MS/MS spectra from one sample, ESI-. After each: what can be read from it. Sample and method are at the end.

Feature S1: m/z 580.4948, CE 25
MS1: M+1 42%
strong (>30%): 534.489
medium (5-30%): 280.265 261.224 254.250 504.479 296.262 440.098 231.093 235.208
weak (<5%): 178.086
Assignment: Composition C35H66NO5-; not identified further. Class: Fatty Acyls. Estimated probability 1.00. It comes off at 8.5 min.
Peak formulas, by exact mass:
534.489 C34H64NO3- loss of CH2O2
504.479 C33H62NO2- loss of C2H4O3
280.265 C18H34NO-
254.250 C16H32NO-

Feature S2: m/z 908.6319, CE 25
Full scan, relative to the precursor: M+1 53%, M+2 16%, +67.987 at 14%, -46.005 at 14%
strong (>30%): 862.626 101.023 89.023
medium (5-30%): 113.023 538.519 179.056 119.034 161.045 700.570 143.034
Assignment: Composition C47H90NO15-; not identified further. Class: Sphingolipids. Estimated probability 0.98. It comes off at 8.5 min.
Peak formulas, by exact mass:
862.626 C46H88NO13- loss of CH2O2
179.056 C6H11O6-
161.045 C6H9O5-
143.034 C6H7O4-

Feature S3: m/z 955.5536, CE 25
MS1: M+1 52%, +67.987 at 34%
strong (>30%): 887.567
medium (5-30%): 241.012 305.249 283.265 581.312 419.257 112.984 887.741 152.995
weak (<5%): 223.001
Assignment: [M-H+HCOONa]- of PI 38:3, C47H85O13P. This ion alone may not settle the call. Estimated probability 0.92. It comes off at 8.6 min.
Peak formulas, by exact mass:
887.567 C47H84O13P- loss of CHNaO2
305.249 C20H33O2-
283.265 C18H35O2-

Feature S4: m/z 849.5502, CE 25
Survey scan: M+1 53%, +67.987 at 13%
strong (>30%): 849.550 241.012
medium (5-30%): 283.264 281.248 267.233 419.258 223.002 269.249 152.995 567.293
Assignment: [M-H]- of PI 35:1, C44H83O13P (rule-based lipid annotation). It comes off at 8.7 min.
Peak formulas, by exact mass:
849.550 precursor
567.293 C26H48O11P-
419.258 C28H35O3-
283.264 C18H35O2-
281.248 C18H33O2-
269.249 C17H33O2-
267.233 C17H31O2-
241.012 C6H10O8P-
223.002 C6H8O7P-
152.995 C3H6O5P-

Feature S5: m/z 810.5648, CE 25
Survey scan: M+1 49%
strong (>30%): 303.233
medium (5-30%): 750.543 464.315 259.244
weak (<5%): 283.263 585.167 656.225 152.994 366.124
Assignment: Likely formula C44H80NO7P ([M+HCOO]-, ion C45H81NO9P-). Class: Glycerophospholipids. Estimated probability 0.96. It comes off at 8.9 min.
Peak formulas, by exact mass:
750.543 C43H77NO7P- loss of C2H4O2
464.315 C23H47NO6P-
303.233 C20H31O2-

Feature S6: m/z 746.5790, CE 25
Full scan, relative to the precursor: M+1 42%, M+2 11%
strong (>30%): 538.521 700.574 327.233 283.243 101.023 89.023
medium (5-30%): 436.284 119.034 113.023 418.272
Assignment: Composition C41H80NO10-; not identified further. Estimated probability 0.98. It comes off at 9.0 min.
Peak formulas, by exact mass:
700.574 C40H78NO8- loss of CH2O2
538.521 C34H68NO3-
327.233 C22H31O2-
283.243 C21H31-

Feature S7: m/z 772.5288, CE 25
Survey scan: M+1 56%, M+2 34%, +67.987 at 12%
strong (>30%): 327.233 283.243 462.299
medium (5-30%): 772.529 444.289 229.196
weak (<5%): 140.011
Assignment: Composition C45H75NO7P-; not identified further. Class: Glycerophospholipids. Estimated probability 1.00. It comes off at 9.0 min.
Peak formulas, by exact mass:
772.529 precursor
462.299 C23H45NO6P-
444.289 C23H43NO5P-
327.233 C22H31O2-
283.243 C21H31-
229.196 C17H25-

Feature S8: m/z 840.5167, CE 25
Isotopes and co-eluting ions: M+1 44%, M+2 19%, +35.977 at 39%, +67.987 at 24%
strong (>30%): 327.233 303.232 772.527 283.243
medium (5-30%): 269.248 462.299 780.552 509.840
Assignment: [M-H+HCOONa]- of PE O-40:8, C45H76NO7P. This ion alone may not settle the call. Estimated probability 0.91. It comes off at 9.0 min.
Peak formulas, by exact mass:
327.233 C22H31O2-
303.232 C20H31O2-
283.243 C21H31-
269.248 C17H33O2-

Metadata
Organism or sample type: Homo sapiens
Mass spectrometer: Thermo Q Exactive Orbitrap
Study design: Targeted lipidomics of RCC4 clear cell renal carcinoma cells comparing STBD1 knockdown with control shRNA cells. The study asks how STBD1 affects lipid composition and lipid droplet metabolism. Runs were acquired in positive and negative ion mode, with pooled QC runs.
Medium: DMEM with 10% fetal bovine serum
Method: negative ion mode
Extract: methanol-chloroform lipid extraction
Material: renal cancer cells
Strain: RCC4
Genotype: STBD1 knockdown (shSTBD1)
Data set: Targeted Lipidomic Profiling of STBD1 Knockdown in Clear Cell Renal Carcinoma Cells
